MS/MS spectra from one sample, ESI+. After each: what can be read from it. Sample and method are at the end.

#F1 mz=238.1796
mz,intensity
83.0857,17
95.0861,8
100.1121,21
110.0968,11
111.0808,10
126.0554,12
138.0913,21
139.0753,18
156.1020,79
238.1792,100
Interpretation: Composition C14H24NO2+; not identified further. Retention time: 3.4 min.
Assigned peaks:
  83.0857 = C6H11+
  95.0861 = C7H11+
  100.1121 = C6H14N+
  110.0968 = C7H12N+
  111.0808 = C7H11O+
  126.0554 = C6H8NO2+
  138.0913 = C8H12NO+
  139.0753 = C8H11O2+ loss of C6H13N
  156.1020 = C8H14NO2+ loss of C6H10
  238.1792 = C14H24NO2+ precursor

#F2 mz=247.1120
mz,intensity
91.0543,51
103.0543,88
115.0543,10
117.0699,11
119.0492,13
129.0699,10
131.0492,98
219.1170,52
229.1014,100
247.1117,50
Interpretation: Composition C18H15O+; not identified further. Retention time: 3.4 min.
Assigned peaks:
  91.0543 = C7H7+
  103.0543 = C8H7+
  115.0543 = C9H7+
  117.0699 = C9H9+
  119.0492 = C8H7O+
  129.0699 = C10H9+
  131.0492 = C9H7O+
  219.1170 = C17H15+ loss of CO
  229.1014 = C18H13+ loss of H2O
  247.1117 = C18H15O+ precursor

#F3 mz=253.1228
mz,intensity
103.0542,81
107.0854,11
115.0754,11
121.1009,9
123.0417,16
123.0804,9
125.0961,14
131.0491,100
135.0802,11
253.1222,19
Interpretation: Best ion formula, uncertain: C17H17O2+. Retention time: 3.5 min.
Assigned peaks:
  103.0542 = C8H7+
  107.0854 = C8H11+
  115.0754 = C6H11O2+
  121.1009 = C9H13+
  131.0491 = C9H7O+
  135.0802 = C9H11O+
  253.1222 = C17H17O2+ precursor

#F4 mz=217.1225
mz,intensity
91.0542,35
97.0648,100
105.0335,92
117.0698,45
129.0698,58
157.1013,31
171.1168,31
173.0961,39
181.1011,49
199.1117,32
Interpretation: Composition C14H17O2+; not identified further. Retention time: 3.5 min.
Assigned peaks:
  91.0542 = C7H7+
  97.0648 = C6H9O+
  105.0335 = C7H5O+
  117.0698 = C9H9+
  129.0698 = C10H9+ loss of C4H8O2
  157.1013 = C12H13+ loss of C2H4O2
  171.1168 = C13H15+ loss of CH2O2
  173.0961 = C12H13O+ loss of C2H4O
  181.1011 = C14H13+ loss of 2 H2O
  199.1117 = C14H15O+ loss of H2O

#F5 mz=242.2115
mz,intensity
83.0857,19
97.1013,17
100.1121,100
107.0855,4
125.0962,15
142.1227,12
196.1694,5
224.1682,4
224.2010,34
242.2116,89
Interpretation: C14H28NO2+; most likely C14H27NO2 as [M+H]+. No structure assigned. Retention time: 3.5 min.
Possible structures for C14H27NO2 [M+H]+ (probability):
  O=C(CCCCCCCO)NC1CCCCC1 (in silico): 0.15
  other: 0.85
Assigned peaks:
  83.0857 = C6H11+
  97.1013 = C7H13+
  100.1121 = C6H14N+
  107.0855 = C8H11+
  125.0962 = C8H13O+
  142.1227 = C8H16NO+
  196.1694 = C12H22NO+ loss of C2H6O
  224.2010 = C14H26NO+ loss of H2O
  242.2116 = C14H28NO2+ precursor

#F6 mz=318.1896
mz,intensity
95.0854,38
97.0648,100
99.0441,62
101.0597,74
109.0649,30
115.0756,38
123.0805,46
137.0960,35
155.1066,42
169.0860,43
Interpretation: C15H28NO6+; most likely C15H24O6 as [M+NH4]+. No structure assigned. Retention time: 3.5 min.
Assigned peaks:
  95.0854 = C7H11+
  97.0648 = C6H9O+
  99.0441 = C5H7O2+
  101.0597 = C5H9O2+
  109.0649 = C7H9O+
  115.0756 = C6H11O2+
  137.0960 = C9H13O+
  155.1066 = C9H15O2+
  169.0860 = C9H13O3+

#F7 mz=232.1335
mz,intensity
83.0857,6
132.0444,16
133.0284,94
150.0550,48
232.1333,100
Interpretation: C14H18NO2+; most likely C14H17NO2 as [M+H]+. No structure assigned. Retention time: 3.5 min.
Possible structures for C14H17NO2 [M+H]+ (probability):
  3-(cyclohexylamino)-3H-2-benzofuran-1-one, O=C1OC(NC2CCCCC2)c2ccccc21: 0.31
  2-cyclohexyl-3-hydroxy-3H-isoindol-1-one, O=C1c2ccccc2C(O)N1C1CCCCC1: 0.03
  other: 0.66
Assigned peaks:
  83.0857 = C6H11+
  132.0444 = C8H6NO+
  133.0284 = C8H5O2+ loss of C6H13N
  150.0550 = C8H8NO2+ loss of C6H10
  232.1333 = C14H18NO2+ precursor

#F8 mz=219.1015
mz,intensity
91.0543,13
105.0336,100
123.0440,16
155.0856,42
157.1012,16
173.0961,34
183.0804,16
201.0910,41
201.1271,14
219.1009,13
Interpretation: Composition C13H15O3+; not identified further. Retention time: 3.5 min.
Assigned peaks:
  91.0543 = C7H7+
  105.0336 = C7H5O+
  123.0440 = C7H7O2+ loss of C6H8O
  155.0856 = C12H11+ loss of CH2O2 + H2O
  157.1012 = C12H13+ loss of CH2O3
  173.0961 = C12H13O+ loss of CH2O2
  183.0804 = C13H11O+ loss of 2 H2O
  201.0910 = C13H13O2+ loss of H2O
  219.1009 = C13H15O3+ precursor

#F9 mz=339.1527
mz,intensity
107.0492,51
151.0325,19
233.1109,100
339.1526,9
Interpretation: C20H23N2OS+; most likely C20H22N2OS as [M+H]+. No structure assigned. Retention time: 3.6 min.
Assigned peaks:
  107.0492 = C7H7O+
  151.0325 = C7H7N2S+
  233.1109 = C13H17N2S+
  339.1526 = C20H23N2OS+ precursor

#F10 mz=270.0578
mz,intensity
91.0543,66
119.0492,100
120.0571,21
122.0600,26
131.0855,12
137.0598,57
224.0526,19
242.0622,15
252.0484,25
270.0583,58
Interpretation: C15H12NO2S+; most likely C15H11NO2S as [M+H]+. No structure assigned. Retention time: 3.6 min.
Possible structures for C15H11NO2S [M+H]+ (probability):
  O=C(COc1nc2ccccc2s1)c1ccccc1 (in silico): 0.09
  3-phenacyl-1,3-benzothiazol-2-one, O=C(Cn1c(=O)sc2ccccc21)c1ccccc1: 0.05
  other: 0.86
Assigned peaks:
  91.0543 = C7H7+
  119.0492 = C8H7O+
  120.0571 = C8H8O+•
  122.0600 = C7H8NO+
  224.0526 = C14H10NS+ loss of CH2O2
  252.0484 = C15H10NOS+ loss of H2O
  270.0583 = C15H12NO2S+ precursor

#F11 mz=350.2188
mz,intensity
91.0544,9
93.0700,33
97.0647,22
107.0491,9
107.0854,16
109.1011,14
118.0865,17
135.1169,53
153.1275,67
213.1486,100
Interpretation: C16H32NO7+; most likely C16H28O7 as [M+NH4]+. No structure assigned. Retention time: 3.6 min.
Assigned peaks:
  91.0544 = C7H7+
  93.0700 = C7H9+
  97.0647 = C6H9O+
  107.0491 = C7H7O+
  107.0854 = C8H11+
  109.1011 = C8H13+
  135.1169 = C10H15+
  153.1275 = C10H17O+
  213.1486 = C12H21O3+

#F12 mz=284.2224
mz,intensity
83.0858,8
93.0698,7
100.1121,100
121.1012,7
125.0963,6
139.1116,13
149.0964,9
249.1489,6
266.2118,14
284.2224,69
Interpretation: Composition C16H30NO3+; not identified further. Retention time: 3.6 min.
Assigned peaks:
  83.0858 = C6H11+
  93.0698 = C7H9+
  100.1121 = C6H14N+
  121.1012 = C9H13+
  125.0963 = C8H13O+
  139.1116 = C9H15O+
  149.0964 = C10H13O+
  266.2118 = C16H28NO2+ loss of H2O
  284.2224 = C16H30NO3+ precursor

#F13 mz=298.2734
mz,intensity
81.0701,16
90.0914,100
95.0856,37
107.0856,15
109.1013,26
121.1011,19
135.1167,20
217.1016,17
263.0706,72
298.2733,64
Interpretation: Composition C18H36NO2+; not identified further. Retention time: 3.6 min.
Assigned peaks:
  81.0701 = C6H9+
  90.0914 = C4H12NO+
  95.0856 = C7H11+
  107.0856 = C8H11+
  109.1013 = C8H13+
  121.1011 = C9H13+
  135.1167 = C10H15+
  298.2733 = C18H36NO2+ precursor

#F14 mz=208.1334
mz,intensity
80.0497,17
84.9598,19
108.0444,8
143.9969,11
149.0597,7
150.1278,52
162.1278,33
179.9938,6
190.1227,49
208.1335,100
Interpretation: Composition C12H18NO2+; not identified further. Retention time: 3.6 min.
Assigned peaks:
  80.0497 = C5H6N+
  108.0444 = C6H6NO+
  149.0597 = C9H9O2+ loss of C3H9N
  150.1278 = C10H16N+ loss of C2H2O2
  162.1278 = C11H16N+ loss of CH2O2
  190.1227 = C12H16NO+ loss of H2O
  208.1335 = C12H18NO2+ precursor

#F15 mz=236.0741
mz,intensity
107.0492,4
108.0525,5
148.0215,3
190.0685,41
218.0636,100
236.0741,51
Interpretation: C12H14NO2S+; most likely C12H13NO2S as [M+H]+. No structure assigned. Class: Benzothiazoles. Retention time: 3.6 min.
Possible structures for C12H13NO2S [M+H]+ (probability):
  5-(1,3-benzothiazol-2-yl)pentanoic acid, O=C(O)CCCCc1nc2ccccc2s1: 0.39
  other: 0.61
Assigned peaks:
  190.0685 = C11H12NS+ loss of CH2O2
  218.0636 = C12H12NOS+ loss of H2O
  236.0741 = C12H14NO2S+ precursor

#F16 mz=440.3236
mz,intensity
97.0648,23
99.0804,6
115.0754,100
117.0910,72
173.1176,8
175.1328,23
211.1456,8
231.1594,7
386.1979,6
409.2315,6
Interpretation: C21H46NO8+; most likely C21H42O8 as [M+NH4]+. No structure assigned. Class: Organooxygen compounds. Retention time: 3.6 min.
Possible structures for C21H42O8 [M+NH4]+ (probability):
  CC(O)COC(C)COC(C)COC(C)COC(C)COC(C)COCC1CO1 (in silico): 0.13
  other: 0.87
Assigned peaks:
  97.0648 = C6H9O+
  99.0804 = C6H11O+
  115.0754 = C6H11O2+
  117.0910 = C6H13O2+
  173.1176 = C9H17O3+
  175.1328 = C9H19O3+
  231.1594 = C12H23O4+

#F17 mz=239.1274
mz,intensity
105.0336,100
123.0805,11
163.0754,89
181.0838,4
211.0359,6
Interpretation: C13H19O4+; most likely C13H18O4 as [M+H]+. No structure assigned. Class: Benzene and substituted derivatives. Retention time: 3.6 min.
Assigned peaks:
  105.0336 = C7H5O+
  163.0754 = C10H11O2+ loss of C3H8O2

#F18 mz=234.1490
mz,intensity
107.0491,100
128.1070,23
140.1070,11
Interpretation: Composition C14H20NO2+; not identified further. Retention time: 3.6 min.
Assigned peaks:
  107.0491 = C7H7O+
  128.1070 = C7H14NO+
  140.1070 = C8H14NO+ loss of C6H6O

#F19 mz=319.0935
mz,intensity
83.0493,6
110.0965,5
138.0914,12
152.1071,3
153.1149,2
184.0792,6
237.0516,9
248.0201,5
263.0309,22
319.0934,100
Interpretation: C16H19N2OS2+; most likely C16H18N2OS2 as [M+H]+. No structure assigned. Class: Benzothiazoles. Retention time: 3.7 min.
Assigned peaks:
  83.0493 = C5H7O+
  110.0965 = C7H12N+
  138.0914 = C8H12NO+
  152.1071 = C9H14NO+
  184.0792 = C9H14NOS+
  237.0516 = C11H13N2S2+ loss of C5H6O
  248.0201 = C12H10NOS2+ loss of C4H9N
  263.0309 = C12H11N2OS2+ loss of C4H8
  319.0934 = C16H19N2OS2+ precursor

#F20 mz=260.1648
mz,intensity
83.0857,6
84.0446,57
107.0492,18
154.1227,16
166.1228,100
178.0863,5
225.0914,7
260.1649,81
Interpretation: Composition C16H22NO2+; not identified further. Retention time: 3.7 min.
Assigned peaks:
  83.0857 = C6H11+
  84.0446 = C4H6NO+
  107.0492 = C7H7O+
  154.1227 = C9H16NO+
  166.1228 = C10H16NO+ loss of C6H6O
  178.0863 = C10H12NO2+ loss of C6H10
  260.1649 = C16H22NO2+ precursor

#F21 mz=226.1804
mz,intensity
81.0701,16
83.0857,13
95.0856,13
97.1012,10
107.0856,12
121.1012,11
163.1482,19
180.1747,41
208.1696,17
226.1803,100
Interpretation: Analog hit: Brassylic acid | O=C(O)CCCCCCCCCCCC(=O)O | [M+H-H2O]+ | delta -0.9840 | +HN -O. That gives C13H24NO2+. Reads as O replaced by NH (such as acid to amide). The formula is firmer than the structure. Retention time: 3.7 min.
Assigned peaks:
  81.0701 = C6H9+
  83.0857 = C6H11+
  95.0856 = C7H11+
  97.1012 = C7H13+
  107.0856 = C8H11+
  121.1012 = C9H13+
  163.1482 = C12H19+ loss of CH5NO2
  180.1747 = C12H22N+ loss of CH2O2
  208.1696 = C13H22NO+ loss of H2O
  226.1803 = C13H24NO2+ precursor

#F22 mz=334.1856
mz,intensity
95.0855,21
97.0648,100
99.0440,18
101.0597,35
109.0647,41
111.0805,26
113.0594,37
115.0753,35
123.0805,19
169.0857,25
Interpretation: C15H28NO7+; most likely C15H24O7 as [M+NH4]+. No structure assigned. Retention time: 3.7 min.
Assigned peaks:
  95.0855 = C7H11+
  97.0648 = C6H9O+
  99.0440 = C5H7O2+
  101.0597 = C5H9O2+
  109.0647 = C7H9O+
  111.0805 = C7H11O+
  113.0594 = C6H9O2+
  115.0753 = C6H11O2+
  169.0857 = C9H13O3+

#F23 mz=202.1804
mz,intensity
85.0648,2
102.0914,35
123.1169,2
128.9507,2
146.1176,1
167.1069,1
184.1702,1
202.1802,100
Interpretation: [M+H]+ of 4-Hydroxy-1-(2-hydroxyethyl)-2,2,6,6-tetramethylpiperidine (C11H23NO2); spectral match. CC1(C)CC(O)CC(C)(C)N1CCO. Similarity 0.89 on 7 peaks. Retention time: 3.7 min.
Assigned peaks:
  85.0648 = C5H9O+
  102.0914 = C5H12NO+
  123.1169 = C9H15+ loss of C2H9NO2
  146.1176 = C7H16NO2+ loss of C4H8
  202.1802 = C11H24NO2+ precursor

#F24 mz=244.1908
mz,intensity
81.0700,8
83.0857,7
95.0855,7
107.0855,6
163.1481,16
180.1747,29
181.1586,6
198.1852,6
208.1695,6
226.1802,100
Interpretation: C13H26NO3+; most likely C13H25NO3 as [M+H]+. No structure assigned. Retention time: 3.7 min.
Possible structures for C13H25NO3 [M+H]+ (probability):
  13-amino-13-oxotridecanoic acid, NC(=O)CCCCCCCCCCCC(=O)O (in silico): 0.21
  other: 0.79
Assigned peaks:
  81.0700 = C6H9+
  83.0857 = C6H11+
  95.0855 = C7H11+
  107.0855 = C8H11+
  163.1481 = C12H19+ loss of CH7NO3
  180.1747 = C12H22N+ loss of CH2O2 + H2O
  181.1586 = C12H21O+ loss of CH5NO2
  198.1852 = C12H24NO+ loss of CH2O2
  208.1695 = C13H22NO+ loss of 2 H2O
  226.1802 = C13H24NO2+ loss of H2O

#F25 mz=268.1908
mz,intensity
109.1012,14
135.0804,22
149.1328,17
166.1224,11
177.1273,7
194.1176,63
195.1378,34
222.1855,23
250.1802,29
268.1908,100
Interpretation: C15H26NO3+; most likely C15H25NO3 as [M+H]+. No structure assigned. Retention time: 3.7 min.
Assigned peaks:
  109.1012 = C8H13+
  135.0804 = C9H11O+
  149.1328 = C11H17+
  166.1224 = C10H16NO+
  177.1273 = C12H17O+ loss of C3H9NO2
  194.1176 = C11H16NO2+ loss of C4H10O
  195.1378 = C12H19O2+ loss of C3H7NO
  222.1855 = C14H24NO+ loss of CH2O2
  250.1802 = C15H24NO2+ loss of H2O
  268.1908 = C15H26NO3+ precursor

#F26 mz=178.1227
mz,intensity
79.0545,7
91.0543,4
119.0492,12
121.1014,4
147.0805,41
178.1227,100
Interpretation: Composition C11H16NO+; not identified further. Retention time: 3.7 min.
Assigned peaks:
  79.0545 = C6H7+ loss of C5H9NO
  91.0543 = C7H7+ loss of C4H9NO
  119.0492 = C8H7O+ loss of C3H9N
  121.1014 = C9H13+ loss of C2H3NO
  147.0805 = C10H11O+ loss of CH5N
  178.1227 = C11H16NO+ precursor

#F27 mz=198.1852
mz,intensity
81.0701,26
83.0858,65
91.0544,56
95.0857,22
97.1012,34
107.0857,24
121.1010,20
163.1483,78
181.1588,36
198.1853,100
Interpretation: Composition C12H24NO+; not identified further. Retention time: 3.7 min.
Assigned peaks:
  81.0701 = C6H9+
  83.0858 = C6H11+
  91.0544 = C7H7+
  95.0857 = C7H11+
  97.1012 = C7H13+
  107.0857 = C8H11+ loss of C4H13NO
  121.1010 = C9H13+ loss of C3H11NO
  163.1483 = C12H19+ loss of H2O + NH3
  181.1588 = C12H21O+ loss of NH3
  198.1853 = C12H24NO+ precursor

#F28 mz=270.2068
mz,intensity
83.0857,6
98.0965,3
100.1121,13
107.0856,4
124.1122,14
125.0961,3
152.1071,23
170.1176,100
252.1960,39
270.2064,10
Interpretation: C15H28NO3+; most likely C15H27NO3 as [M+H]+. No structure assigned. Retention time: 3.7 min.
Assigned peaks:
  83.0857 = C6H11+
  100.1121 = C6H14N+
  107.0856 = C8H11+
  124.1122 = C8H14N+
  152.1071 = C9H14NO+
  170.1176 = C9H16NO2+
  252.1960 = C15H26NO2+ loss of H2O
  270.2064 = C15H28NO3+ precursor

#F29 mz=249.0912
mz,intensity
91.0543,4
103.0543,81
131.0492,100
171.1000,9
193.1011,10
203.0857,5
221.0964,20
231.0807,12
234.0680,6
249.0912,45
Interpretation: Composition C17H13O2+; not identified further. Retention time: 3.8 min.
Assigned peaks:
  91.0543 = C7H7+
  103.0543 = C8H7+
  131.0492 = C9H7O+
  193.1011 = C15H13+ loss of C2O2
  203.0857 = C16H11+ loss of CH2O2
  221.0964 = C16H13O+ loss of CO
  231.0807 = C17H11O+ loss of H2O
  249.0912 = C17H13O2+ precursor

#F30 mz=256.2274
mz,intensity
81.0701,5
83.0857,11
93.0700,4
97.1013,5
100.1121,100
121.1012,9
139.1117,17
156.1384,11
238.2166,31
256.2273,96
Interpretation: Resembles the [M+H]+ spectrum of 3-hydroxynonanoyl amylamine (CCCCCCC(O)CC(=O)NCCCCC, m/z 244.2271); the precursor differs by +C. So [M+H]+ of C15H29NO2. The formula is firmer than the structure. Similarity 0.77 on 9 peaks. Retention time: 3.8 min.
Assigned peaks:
  81.0701 = C6H9+
  83.0857 = C6H11+
  93.0700 = C7H9+
  97.1013 = C7H13+
  100.1121 = C6H14N+
  121.1012 = C9H13+
  139.1117 = C9H15O+
  156.1384 = C9H18NO+
  238.2166 = C15H28NO+ loss of H2O
  256.2273 = C15H30NO2+ precursor

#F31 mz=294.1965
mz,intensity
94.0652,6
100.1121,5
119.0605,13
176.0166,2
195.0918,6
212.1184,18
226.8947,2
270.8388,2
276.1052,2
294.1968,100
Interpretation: C19H24N3+; most likely C19H23N3 as [M+H]+. No structure assigned. Retention time: 3.8 min.
Assigned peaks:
  94.0652 = C6H8N+
  100.1121 = C6H14N+
  119.0605 = C7H7N2+
  195.0918 = C13H11N2+ loss of C6H13N
  212.1184 = C13H14N3+ loss of C6H10
  294.1968 = C19H24N3+ precursor

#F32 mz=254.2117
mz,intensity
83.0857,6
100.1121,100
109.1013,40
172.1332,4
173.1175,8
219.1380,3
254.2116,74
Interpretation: Composition C15H28NO2+; not identified further. Retention time: 3.9 min.
Assigned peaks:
  83.0857 = C6H11+
  100.1121 = C6H14N+
  109.1013 = C8H13+
  254.2116 = C15H28NO2+ precursor

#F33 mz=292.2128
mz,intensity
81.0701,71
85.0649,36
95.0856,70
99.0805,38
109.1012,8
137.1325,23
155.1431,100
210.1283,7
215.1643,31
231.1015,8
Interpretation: C14H30NO5+; most likely C14H26O5 as [M+NH4]+. No structure assigned. Retention time: 3.9 min.
Assigned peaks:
  81.0701 = C6H9+
  85.0649 = C5H9O+
  95.0856 = C7H11+
  99.0805 = C6H11O+
  109.1012 = C8H13+
  137.1325 = C10H17+
  155.1431 = C10H19O+
  215.1643 = C12H23O3+ loss of C2H7NO2

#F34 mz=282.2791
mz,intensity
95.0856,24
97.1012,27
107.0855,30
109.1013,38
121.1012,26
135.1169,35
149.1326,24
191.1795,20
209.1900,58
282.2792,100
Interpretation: Composition C18H36NO+; not identified further. Retention time: 3.9 min.
Assigned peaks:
  95.0856 = C7H11+
  97.1012 = C7H13+
  107.0855 = C8H11+
  109.1013 = C8H13+
  121.1012 = C9H13+
  135.1169 = C10H15+
  149.1326 = C11H17+
  209.1900 = C14H25O+ loss of C4H11N
  282.2792 = C18H36NO+ precursor

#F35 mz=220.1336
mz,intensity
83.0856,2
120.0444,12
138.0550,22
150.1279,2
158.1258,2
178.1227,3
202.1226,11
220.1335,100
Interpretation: C13H18NO2+; most likely C13H17NO2 as [M+H]+. No structure assigned. Retention time: 3.9 min.
Assigned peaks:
  83.0856 = C6H11+
  120.0444 = C7H6NO+
  138.0550 = C7H8NO2+ loss of C6H10
  150.1279 = C10H16N+ loss of C3H2O2
  178.1227 = C11H16NO+ loss of C2H2O
  202.1226 = C13H16NO+ loss of H2O
  220.1335 = C13H18NO2+ precursor

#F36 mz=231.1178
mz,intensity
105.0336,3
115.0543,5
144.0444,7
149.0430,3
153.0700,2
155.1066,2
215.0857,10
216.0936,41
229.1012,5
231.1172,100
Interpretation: Composition C18H15+; not identified further. Retention time: 3.9 min.
Assigned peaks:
  115.0543 = C9H7+
  153.0700 = C12H9+ loss of C6H6
  215.0857 = C17H11+ loss of CH4
  216.0936 = C17H12+•
  231.1172 = C18H15+ precursor

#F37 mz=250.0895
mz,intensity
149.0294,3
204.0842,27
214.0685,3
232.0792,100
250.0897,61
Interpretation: C13H16NO2S+; most likely C13H15NO2S as [M+H]+. No structure assigned. Class: Benzothiazoles. Retention time: 4.0 min.
Possible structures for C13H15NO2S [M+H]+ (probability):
  6-(1,3-benzothiazol-2-yl)hexanoic acid, O=C(O)CCCCCc1nc2ccccc2s1 (in silico): 0.19
  other: 0.81
Assigned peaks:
  204.0842 = C12H14NS+ loss of CH2O2
  232.0792 = C13H14NOS+ loss of H2O
  250.0897 = C13H16NO2S+ precursor

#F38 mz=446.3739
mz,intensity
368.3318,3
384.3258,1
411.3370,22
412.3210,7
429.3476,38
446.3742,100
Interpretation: Composition C27H48N3O2+; not identified further. Retention time: 4.0 min.
Assigned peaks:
  368.3318 = C26H42N+ loss of CH6N2O2
  411.3370 = C27H43N2O+ loss of H2O + NH3
  429.3476 = C27H45N2O2+ loss of NH3
  446.3742 = C27H48N3O2+ precursor

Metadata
Organism: Marinobacter
MS platform: Q Exactive
Preparation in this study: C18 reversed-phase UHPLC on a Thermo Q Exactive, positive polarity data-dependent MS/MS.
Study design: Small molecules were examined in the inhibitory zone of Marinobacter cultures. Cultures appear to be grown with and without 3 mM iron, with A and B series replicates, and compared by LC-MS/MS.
Treatment: iron 3 mM
Project: Bacterial inhibitory zone exp 20190118
